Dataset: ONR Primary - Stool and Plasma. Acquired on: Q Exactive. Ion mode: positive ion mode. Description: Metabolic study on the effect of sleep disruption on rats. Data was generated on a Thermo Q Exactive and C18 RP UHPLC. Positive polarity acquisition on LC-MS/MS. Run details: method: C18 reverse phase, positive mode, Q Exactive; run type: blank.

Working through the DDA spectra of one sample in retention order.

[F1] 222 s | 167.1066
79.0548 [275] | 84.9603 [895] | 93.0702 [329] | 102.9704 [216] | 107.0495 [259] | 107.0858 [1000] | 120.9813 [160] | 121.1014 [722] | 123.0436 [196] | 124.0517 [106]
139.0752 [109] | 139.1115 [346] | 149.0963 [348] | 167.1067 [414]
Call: Composition C10H15O2+; not identified further. (p = 1.00).
Assigned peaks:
167.1067 precursor
149.0963 C10H13O+
139.1115 C9H15O+
139.0752 C8H11O2+
124.0517 C7H8O2+•
123.0436 C7H7O2+
121.1014 C9H13+
107.0858 C8H11+
107.0495 C7H7O+
93.0702 C7H9+
79.0548 C6H7+

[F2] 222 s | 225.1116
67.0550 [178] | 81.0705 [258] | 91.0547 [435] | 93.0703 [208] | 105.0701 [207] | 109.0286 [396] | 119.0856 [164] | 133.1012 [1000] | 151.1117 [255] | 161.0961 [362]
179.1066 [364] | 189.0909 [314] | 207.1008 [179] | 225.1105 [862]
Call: No confident match or formula.

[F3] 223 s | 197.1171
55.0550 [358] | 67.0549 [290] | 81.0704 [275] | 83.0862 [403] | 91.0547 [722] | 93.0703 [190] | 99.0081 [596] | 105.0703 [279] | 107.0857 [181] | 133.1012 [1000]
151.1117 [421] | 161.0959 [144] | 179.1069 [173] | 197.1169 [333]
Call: Composition C11H17O3+; not identified further. (p = 0.99).
Assigned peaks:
197.1169 precursor
179.1069 C11H15O2+
161.0959 C11H13O+
151.1117 C10H15O+
133.1012 C10H13+
107.0857 C8H11+
105.0703 C8H9+
99.0081 C4H3O3+
93.0703 C7H9+
91.0547 C7H7+
83.0862 C6H11+
81.0704 C6H9+
67.0549 C5H7+
55.0550 C4H7+

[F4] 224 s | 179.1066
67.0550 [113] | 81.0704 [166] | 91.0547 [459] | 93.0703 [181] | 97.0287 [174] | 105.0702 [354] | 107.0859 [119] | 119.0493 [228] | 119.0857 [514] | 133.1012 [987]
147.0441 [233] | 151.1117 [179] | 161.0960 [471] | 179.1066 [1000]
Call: Composition C11H15O2+; not identified further. (p = 1.00).
Assigned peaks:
179.1066 precursor
161.0960 C11H13O+
151.1117 C10H15O+
133.1012 C10H13+
119.0857 C9H11+
119.0493 C8H7O+
107.0859 C8H11+
105.0702 C8H9+
97.0287 C5H5O2+
93.0703 C7H9+
91.0547 C7H7+
81.0704 C6H9+
67.0550 C5H7+

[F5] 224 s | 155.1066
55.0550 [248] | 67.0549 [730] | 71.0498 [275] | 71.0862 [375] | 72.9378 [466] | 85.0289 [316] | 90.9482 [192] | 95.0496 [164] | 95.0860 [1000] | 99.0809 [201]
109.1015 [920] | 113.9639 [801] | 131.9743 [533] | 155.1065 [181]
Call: Composition C9H15O2+; not identified further. (p = 1.00).
Ranked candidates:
5-pentyl-3H-furan-2-one, CCCCCC1=CCC(=O)O1 as [M+H]+, p=0.10
4-oxononanoic acid, CCCCCC(=O)CCC(=O)O as [M+H-H2O]+, p=0.06
other, p=0.84
Assigned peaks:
155.1065 precursor
109.1015 C8H13+
99.0809 C6H11O+
95.0860 C7H11+
95.0496 C6H7O+
85.0289 C4H5O2+
71.0862 C5H11+
71.0498 C4H7O+
67.0549 C5H7+
55.0550 C4H7+

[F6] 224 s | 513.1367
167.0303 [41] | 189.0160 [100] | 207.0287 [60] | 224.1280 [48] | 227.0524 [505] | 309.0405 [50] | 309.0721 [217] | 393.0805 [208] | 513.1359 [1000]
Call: Composition C24H26NaO11+; not identified further. (p = 0.95).
Assigned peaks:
513.1359 precursor
393.0805 C16H18NaO10+
309.0405 C17H9O6+
227.0524 C8H12NaO6+
207.0287 C10H7O5+
189.0160 C8H6NaO4+

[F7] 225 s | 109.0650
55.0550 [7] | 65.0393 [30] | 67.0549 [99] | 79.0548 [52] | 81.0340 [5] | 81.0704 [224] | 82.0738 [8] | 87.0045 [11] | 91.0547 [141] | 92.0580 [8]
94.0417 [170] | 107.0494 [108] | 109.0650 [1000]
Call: Likely formula C7H8O ([M+H]+, ion C7H9O+). (p = 0.96).
Ranked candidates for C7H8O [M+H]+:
p-cresol, Cc1ccc(O)cc1, p=0.09
O-Cresol, Cc1ccccc1O, p=0.09
Cc1cccc(O)c1, p=0.05
Benzyl alcohol, OCc1ccccc1, p=0.04
other, p=0.73
Assigned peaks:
109.0650 precursor
94.0417 C6H6O+•
91.0547 C7H7+
81.0704 C6H9+
79.0548 C6H7+
67.0549 C5H7+
65.0393 C5H5+

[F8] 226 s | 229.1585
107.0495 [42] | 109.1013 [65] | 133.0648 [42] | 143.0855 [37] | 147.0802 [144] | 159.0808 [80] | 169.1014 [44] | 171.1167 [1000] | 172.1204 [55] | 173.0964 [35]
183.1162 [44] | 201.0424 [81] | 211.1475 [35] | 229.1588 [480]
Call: Composition C16H21O+; not identified further. (p = 1.00).
Assigned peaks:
229.1588 precursor
171.1167 C13H15+
169.1014 C13H13+
159.0808 C11H11O+
147.0802 C10H11O+
133.0648 C9H9O+
109.1013 C8H13+
107.0495 C7H7O+

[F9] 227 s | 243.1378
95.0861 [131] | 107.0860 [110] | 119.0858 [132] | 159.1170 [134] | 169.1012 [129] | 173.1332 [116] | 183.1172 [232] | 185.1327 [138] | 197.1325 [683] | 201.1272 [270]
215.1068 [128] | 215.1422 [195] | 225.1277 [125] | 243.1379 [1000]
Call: Composition C16H19O2+; not identified further. (p = 1.00).
Assigned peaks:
243.1379 precursor
225.1277 C16H17O+
215.1068 C14H15O2+
201.1272 C14H17O+
197.1325 C15H17+
185.1327 C14H17+
183.1172 C14H15+
173.1332 C13H17+
169.1012 C13H13+
159.1170 C12H15+
119.0858 C9H11+
107.0860 C8H11+
95.0861 C7H11+

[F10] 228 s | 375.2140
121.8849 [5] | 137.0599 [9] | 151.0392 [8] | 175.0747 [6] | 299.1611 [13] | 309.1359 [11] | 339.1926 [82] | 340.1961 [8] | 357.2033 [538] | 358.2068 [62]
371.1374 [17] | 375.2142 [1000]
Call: Likely formula C20H32O5 ([M+Na]+, ion C20H32NaO5+). (p = 0.99).
Ranked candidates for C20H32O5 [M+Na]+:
Prostaglandin E2, CCCCCC(O)C=CC1C(O)CC(=O)C1CC=CCCCC(=O)O, p=0.14
PGI2, CCCCCC(O)C=CC1C(O)CC2OC(=CCCCC(=O)O)CC21, p=0.11
CC1=CC(=O)CC(C)(O)C2C(O)CC(C)(O)C2C(=O)C(C(C)C)CC1, p=0.05
other, p=0.70
Assigned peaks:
375.2142 precursor
357.2033 C20H30NaO4+

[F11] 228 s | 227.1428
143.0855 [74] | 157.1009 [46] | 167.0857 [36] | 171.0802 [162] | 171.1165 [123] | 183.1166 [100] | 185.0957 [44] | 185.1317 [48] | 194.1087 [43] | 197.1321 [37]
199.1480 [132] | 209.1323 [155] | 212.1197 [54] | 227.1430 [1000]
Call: Composition C16H19O+; not identified further. (p = 0.99).
Assigned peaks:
227.1430 precursor
212.1197 C15H16O+•
209.1323 C16H17+
199.1480 C15H19+
197.1321 C15H17+
194.1087 C15H14+•
185.0957 C13H13O+
183.1166 C14H15+
171.1165 C13H15+
171.0802 C12H11O+
167.0857 C13H11+
157.1009 C12H13+
143.0855 C11H11+

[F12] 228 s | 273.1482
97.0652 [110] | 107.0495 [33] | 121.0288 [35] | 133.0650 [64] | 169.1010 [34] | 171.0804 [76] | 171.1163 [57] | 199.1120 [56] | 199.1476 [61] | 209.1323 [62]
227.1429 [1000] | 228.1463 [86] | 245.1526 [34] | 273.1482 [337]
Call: Composition C17H21O3+; not identified further. (p = 1.00).
Assigned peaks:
273.1482 precursor
227.1429 C16H19O+
209.1323 C16H17+
199.1120 C14H15O+
171.1163 C13H15+
171.0804 C12H11O+
133.0650 C9H9O+
97.0652 C6H9O+

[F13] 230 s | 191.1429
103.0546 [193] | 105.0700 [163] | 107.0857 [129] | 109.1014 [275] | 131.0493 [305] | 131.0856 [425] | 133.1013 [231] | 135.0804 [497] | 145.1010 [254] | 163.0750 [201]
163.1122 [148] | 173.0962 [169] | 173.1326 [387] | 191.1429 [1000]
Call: Composition C13H19O+; not identified further. May be an in-source fragment. (p = 1.00).
Assigned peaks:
191.1429 precursor
173.1326 C13H17+
163.1122 C11H15O+
145.1010 C11H13+
135.0804 C9H11O+
133.1013 C10H13+
131.0856 C10H11+
109.1014 C8H13+
107.0857 C8H11+
105.0700 C8H9+
103.0546 C8H7+

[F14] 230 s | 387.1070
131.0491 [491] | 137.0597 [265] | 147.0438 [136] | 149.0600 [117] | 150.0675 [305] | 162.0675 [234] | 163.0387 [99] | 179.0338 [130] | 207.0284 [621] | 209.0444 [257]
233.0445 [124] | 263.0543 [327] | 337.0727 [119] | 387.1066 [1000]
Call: [M+H]+ of C20H18O8: Cleomiscosin A, COc1cc(C2Oc3c(OC)cc4ccc(=O)oc4c3OC2CO)ccc1O, or an isomer much like it. Class: Coumarinolignans. (p = 0.93).
Ranked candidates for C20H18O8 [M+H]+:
Cleomiscosin B, COc1cc(C2Oc3c(c(OC)cc4ccc(=O)oc34)OC2CO)ccc1O, p=0.13
Cleomiscosin A, COc1cc(C2Oc3c(OC)cc4ccc(=O)oc4c3OC2CO)ccc1O, p=0.12
other, p=0.75
Assigned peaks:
387.1066 precursor
337.0727 C19H13O6+
233.0445 C12H9O5+
209.0444 C10H9O5+
207.0284 C10H7O5+
179.0338 C9H7O4+
163.0387 C9H7O3+
162.0675 C10H10O2+•
150.0675 C9H10O2+•
149.0600 C9H9O2+
147.0438 C9H7O2+
137.0597 C8H9O2+
131.0491 C9H7O+

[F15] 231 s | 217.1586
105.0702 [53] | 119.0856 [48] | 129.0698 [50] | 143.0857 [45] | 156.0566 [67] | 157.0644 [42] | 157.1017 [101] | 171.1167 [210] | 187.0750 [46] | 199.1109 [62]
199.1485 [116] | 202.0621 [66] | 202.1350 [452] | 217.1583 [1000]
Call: Composition C15H21O+; not identified further. (p = 1.00).
Assigned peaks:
217.1583 precursor
202.1350 C14H18O+•
199.1485 C15H19+
171.1167 C13H15+
157.1017 C12H13+
143.0857 C11H11+
129.0698 C10H9+
119.0856 C9H11+
105.0702 C8H9+

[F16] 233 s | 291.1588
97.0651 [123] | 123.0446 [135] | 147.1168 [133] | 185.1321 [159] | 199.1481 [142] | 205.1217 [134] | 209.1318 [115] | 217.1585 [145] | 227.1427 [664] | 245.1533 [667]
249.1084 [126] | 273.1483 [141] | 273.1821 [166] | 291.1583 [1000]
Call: Likely formula C17H22O4 ([M+H]+, ion C17H23O4+). (p = 0.93).
Assigned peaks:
291.1583 precursor
273.1483 C17H21O3+
245.1533 C16H21O2+
227.1427 C16H19O+
217.1585 C15H21O+
199.1481 C15H19+
185.1321 C14H17+
147.1168 C11H15+
123.0446 C7H7O2+
97.0651 C6H9O+

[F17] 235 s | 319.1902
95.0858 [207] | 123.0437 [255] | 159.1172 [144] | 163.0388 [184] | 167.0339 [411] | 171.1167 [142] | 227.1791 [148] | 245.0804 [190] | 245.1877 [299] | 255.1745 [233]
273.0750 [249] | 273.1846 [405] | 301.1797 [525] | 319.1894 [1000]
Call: Composition C19H27O4+; not identified further. (p = 0.98).
Ranked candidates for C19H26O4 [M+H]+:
CC1CCC2C(C)CC3C4C(C)(C)OC(=O)C4(C)C(=O)C23C1=O, p=0.24
elisabanolide, CC1CCC2C(C)C3CC2(C1=O)C(=O)C1(C)C(=O)OC(C)(C)C31, p=0.09
other, p=0.67
Assigned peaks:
319.1894 precursor
301.1797 C19H25O3+
255.1745 C18H23O+
227.1791 C17H23+
171.1167 C13H15+
167.0339 C8H7O4+
163.0388 C9H7O3+
159.1172 C12H15+
123.0437 C7H7O2+
95.0858 C7H11+

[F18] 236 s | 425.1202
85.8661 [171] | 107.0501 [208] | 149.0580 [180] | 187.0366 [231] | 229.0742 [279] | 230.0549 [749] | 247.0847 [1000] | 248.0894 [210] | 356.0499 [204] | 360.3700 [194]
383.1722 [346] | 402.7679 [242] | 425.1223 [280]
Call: No annotation.

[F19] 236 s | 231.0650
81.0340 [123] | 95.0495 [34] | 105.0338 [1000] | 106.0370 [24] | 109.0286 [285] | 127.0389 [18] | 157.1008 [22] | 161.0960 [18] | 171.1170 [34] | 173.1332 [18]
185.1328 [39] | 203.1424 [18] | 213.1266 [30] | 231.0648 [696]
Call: Likely formula C13H10O4 ([M+H]+, ion C13H11O4+). (p = 0.71).
Ranked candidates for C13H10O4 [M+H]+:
(4-oxopyran-2-yl)methyl benzoate, O=C(OCc1cc(=O)cco1)c1ccccc1, p=0.06
(5-formylfuran-2-yl)methyl benzoate, O=Cc1ccc(COC(=O)c2ccccc2)o1, p=0.05
other, p=0.89
Assigned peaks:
231.0648 precursor
109.0286 C6H5O2+
105.0338 C7H5O+
81.0340 C5H5O+

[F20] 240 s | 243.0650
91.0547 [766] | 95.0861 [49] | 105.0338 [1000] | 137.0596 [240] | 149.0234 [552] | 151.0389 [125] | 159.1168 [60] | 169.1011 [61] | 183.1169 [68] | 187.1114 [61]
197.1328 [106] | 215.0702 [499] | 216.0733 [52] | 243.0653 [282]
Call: Likely formula C14H10O4 ([M+H]+, ion C14H11O4+). (p = 0.87).
Ranked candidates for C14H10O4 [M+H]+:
Benzoyl peroxide, O=C(OOC(=O)c1ccccc1)c1ccccc1, p=0.34
other, p=0.66
Assigned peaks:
243.0653 precursor
215.0702 C13H11O3+
151.0389 C8H7O3+
149.0234 C8H5O3+
105.0338 C7H5O+
91.0547 C7H7+

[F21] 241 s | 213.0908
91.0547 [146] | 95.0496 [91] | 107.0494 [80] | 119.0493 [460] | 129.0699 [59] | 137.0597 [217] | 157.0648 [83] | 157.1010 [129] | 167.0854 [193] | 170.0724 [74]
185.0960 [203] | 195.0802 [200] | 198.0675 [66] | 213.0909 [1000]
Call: Composition C14H13O2+; not identified further. (p = 1.00).
Assigned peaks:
213.0909 precursor
198.0675 C13H10O2+•
195.0802 C14H11O+
185.0960 C13H13O+
170.0724 C12H10O+•
167.0854 C13H11+
157.1010 C12H13+
157.0648 C11H9O+
137.0597 C8H9O2+
129.0699 C10H9+
119.0493 C8H7O+
107.0494 C7H7O+
95.0496 C6H7O+
91.0547 C7H7+

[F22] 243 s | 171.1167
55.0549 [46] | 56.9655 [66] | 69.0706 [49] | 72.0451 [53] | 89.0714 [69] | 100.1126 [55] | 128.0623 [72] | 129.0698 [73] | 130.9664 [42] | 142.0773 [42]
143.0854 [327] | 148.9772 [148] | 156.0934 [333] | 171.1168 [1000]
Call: Composition C13H15+; not identified further. (p = 0.95).
Assigned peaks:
171.1168 precursor
156.0934 C12H12+•
143.0854 C11H11+
142.0773 C11H10+•
129.0698 C10H9+
128.0623 C10H8+•
69.0706 C5H9+
55.0549 C4H7+

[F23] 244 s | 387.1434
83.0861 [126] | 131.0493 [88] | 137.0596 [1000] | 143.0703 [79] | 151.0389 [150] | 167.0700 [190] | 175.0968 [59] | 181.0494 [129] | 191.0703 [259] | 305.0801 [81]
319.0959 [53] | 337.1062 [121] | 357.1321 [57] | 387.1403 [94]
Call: Composition C21H23O7+; not identified further. (p = 1.00).
Assigned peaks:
387.1403 precursor
191.0703 C11H11O3+
181.0494 C9H9O4+
175.0968 C8H15O4+
167.0700 C9H11O3+
151.0389 C8H7O3+
143.0703 C7H11O3+
137.0596 C8H9O2+
131.0493 C9H7O+
83.0861 C6H11+

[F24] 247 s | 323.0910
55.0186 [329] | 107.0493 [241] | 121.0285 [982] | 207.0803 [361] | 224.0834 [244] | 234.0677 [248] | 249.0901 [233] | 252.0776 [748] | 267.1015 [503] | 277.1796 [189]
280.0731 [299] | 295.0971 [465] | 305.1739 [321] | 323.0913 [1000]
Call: Composition C19H15O5+; not identified further. (p = 0.99).
Assigned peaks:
323.0913 precursor
295.0971 C18H15O4+
280.0731 C17H12O4+•
267.1015 C17H15O3+
234.0677 C16H10O2+•
224.0834 C15H12O2+•
207.0803 C15H11O+
121.0285 C7H5O2+
107.0493 C7H7O+
55.0186 C3H3O+

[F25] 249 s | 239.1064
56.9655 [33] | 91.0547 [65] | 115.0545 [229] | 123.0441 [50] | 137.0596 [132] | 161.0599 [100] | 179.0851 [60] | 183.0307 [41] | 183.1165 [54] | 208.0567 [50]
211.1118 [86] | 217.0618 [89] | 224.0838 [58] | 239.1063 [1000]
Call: Composition C16H15O2+; not identified further. (p = 1.00).
Assigned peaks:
239.1063 precursor
224.0838 C15H12O2+•
211.1118 C15H15O+
183.1165 C14H15+
179.0851 C14H11+
161.0599 C10H9O2+
137.0596 C8H9O2+
123.0441 C7H7O2+
115.0545 C9H7+
91.0547 C7H7+

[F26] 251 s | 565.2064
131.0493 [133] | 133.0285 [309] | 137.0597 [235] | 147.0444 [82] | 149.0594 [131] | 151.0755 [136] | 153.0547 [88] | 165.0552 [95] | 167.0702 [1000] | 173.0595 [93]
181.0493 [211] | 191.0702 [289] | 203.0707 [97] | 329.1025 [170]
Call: Composition C31H33O10+; not identified further. (p = 0.93).
Assigned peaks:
329.1025 C18H17O6+
203.0707 C12H11O3+
191.0702 C11H11O3+
181.0493 C9H9O4+
173.0595 C11H9O2+
167.0702 C9H11O3+
165.0552 C9H9O3+
153.0547 C8H9O3+
151.0755 C9H11O2+
149.0594 C9H9O2+
147.0444 C9H7O2+
137.0597 C8H9O2+
133.0285 C8H5O2+
131.0493 C9H7O+

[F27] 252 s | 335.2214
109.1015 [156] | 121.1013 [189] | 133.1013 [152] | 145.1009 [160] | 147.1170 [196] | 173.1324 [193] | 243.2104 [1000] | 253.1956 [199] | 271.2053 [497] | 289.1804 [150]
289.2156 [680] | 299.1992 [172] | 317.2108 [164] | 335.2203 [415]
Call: Likely formula C20H30O4 ([M+H]+, ion C20H31O4+). (p = 0.93).
Ranked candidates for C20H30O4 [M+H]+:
C=CC1(C)CC(O)C2(CCC3C(C)(C(=O)O)CCCC3(C)C2=O)C1, p=0.39
Agathic acid, C=C1CCC2C(C)(C(=O)O)CCCC2(C)C1CCC(C)=CC(=O)O, p=0.17
CC1(C(=O)O)CCCC2(C)C3CCC4CC3(CCC12)CC4C(=O)O, p=0.11
CC12CCC3C(CCC4C(C)(C(=O)O)CCCC34C)(COC1=O)C2, p=0.05
CC12CCC3C(CCC4C(C)(C(=O)O)CCCC34C)(CC(=O)O1)C2, p=0.03
other, p=0.25
Assigned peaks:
335.2203 precursor
289.1804 C18H25O3+
253.1956 C19H25+
243.2104 C18H27+
173.1324 C13H17+
147.1170 C11H15+
145.1009 C11H13+
133.1013 C10H13+
121.1013 C9H13+
109.1015 C8H13+

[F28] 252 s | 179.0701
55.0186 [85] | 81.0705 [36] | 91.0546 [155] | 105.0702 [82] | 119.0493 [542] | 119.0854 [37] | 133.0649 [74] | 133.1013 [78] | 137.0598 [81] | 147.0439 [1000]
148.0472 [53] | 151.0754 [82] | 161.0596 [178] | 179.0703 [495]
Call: Level 2: Coniferyl aldehyde | C10H10O3 | [M+H]+ | COc1cc(C=CC=O)ccc1O. Class: Benzenoids > Phenols.
Assigned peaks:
179.0703 precursor
161.0596 C10H9O2+
151.0754 C9H11O2+
147.0439 C9H7O2+ coumaroyl acylium
137.0598 C8H9O2+
133.0649 C9H9O+
119.0493 C8H7O+
105.0702 C8H9+
91.0546 C7H7+ benzyl/tropylium
55.0186 C3H3O+

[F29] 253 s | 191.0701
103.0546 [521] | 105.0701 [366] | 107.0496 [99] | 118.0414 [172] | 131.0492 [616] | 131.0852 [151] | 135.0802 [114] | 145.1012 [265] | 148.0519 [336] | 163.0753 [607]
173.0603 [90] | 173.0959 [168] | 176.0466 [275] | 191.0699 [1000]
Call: Composition C11H11O3+; not identified further. (p = 1.00).
Assigned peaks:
191.0699 precursor
176.0466 C10H8O3+•
173.0603 C11H9O2+
163.0753 C10H11O2+
148.0519 C9H8O2+•
135.0802 C9H11O+
131.0492 C9H7O+
118.0414 C8H6O+•
107.0496 C7H7O+
105.0701 C8H9+
103.0546 C8H7+

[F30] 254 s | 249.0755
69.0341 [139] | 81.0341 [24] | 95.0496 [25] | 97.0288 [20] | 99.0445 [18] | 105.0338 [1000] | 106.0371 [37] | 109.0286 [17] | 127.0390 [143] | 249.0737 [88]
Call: Composition C13H13O5+; not identified further. (p = 1.00).
Ranked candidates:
O=C(OC1C2OCC(O2)C2OC21)c1ccccc1 as [M+H]+, p=0.12
O=C(OC1COC2C(=O)COC12)c1ccccc1 as [M+H]+, p=0.12
O=C(OC1C(O)C2COC(O2)C1O)c1ccccc1 as [M+H-H2O]+, p=0.05
O=C(OC1C2COC(O2)C2OC12)c1ccccc1 as [M+H]+ (in silico), p=0.03
other, p=0.68
Assigned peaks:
249.0737 precursor
127.0390 C6H7O3+
105.0338 C7H5O+
69.0341 C4H5O+

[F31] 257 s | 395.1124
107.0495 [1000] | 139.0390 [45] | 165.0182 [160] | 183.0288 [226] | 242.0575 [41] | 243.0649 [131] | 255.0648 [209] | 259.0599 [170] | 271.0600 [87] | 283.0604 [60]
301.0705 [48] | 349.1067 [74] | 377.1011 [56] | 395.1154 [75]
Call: Likely formula C22H18O7 ([M+H]+, ion C22H19O7+). Class: Diarylheptanoids. (p = 0.98).
Ranked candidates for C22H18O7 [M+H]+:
O=C1c2c(O)cc(O)c(Cc3cccc(O)c3)c2OC(c2ccc(O)cc2)C1O, p=0.13
other, p=0.87
Assigned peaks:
395.1154 precursor
301.0705 C16H13O6+
283.0604 C16H11O5+
271.0600 C15H11O5+
259.0599 C14H11O5+
243.0649 C14H11O4+
183.0288 C8H7O5+
165.0182 C8H5O4+
139.0390 C7H7O3+
107.0495 C7H7O+

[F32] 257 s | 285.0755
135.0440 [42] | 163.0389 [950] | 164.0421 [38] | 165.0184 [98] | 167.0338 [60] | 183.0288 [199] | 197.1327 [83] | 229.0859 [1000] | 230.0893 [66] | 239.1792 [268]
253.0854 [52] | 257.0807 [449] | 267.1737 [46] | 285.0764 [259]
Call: Composition C16H13O5+; not identified further. Class: Isoflavonoids. May be an in-source fragment. (p = 1.00).
Assigned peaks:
285.0764 precursor
257.0807 C15H13O4+
229.0859 C14H13O3+
183.0288 C8H7O5+
167.0338 C8H7O4+
165.0184 C8H5O4+
163.0389 C9H7O3+
135.0440 C8H7O2+

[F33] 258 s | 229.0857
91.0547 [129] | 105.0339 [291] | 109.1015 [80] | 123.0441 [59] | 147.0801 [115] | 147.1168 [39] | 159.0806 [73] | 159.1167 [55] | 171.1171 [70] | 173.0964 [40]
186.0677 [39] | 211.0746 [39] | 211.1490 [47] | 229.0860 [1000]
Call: Composition C14H13O3+; not identified further. (p = 1.00).
Ranked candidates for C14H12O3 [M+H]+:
Benzilic acid, O=C(O)C(O)(c1ccccc1)c1ccccc1, p=0.10
other, p=0.90
Assigned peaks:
229.0860 precursor
186.0677 C12H10O2+•
173.0964 C12H13O+
159.0806 C11H11O+
147.0801 C10H11O+
123.0441 C7H7O2+
105.0339 C7H5O+
91.0547 C7H7+
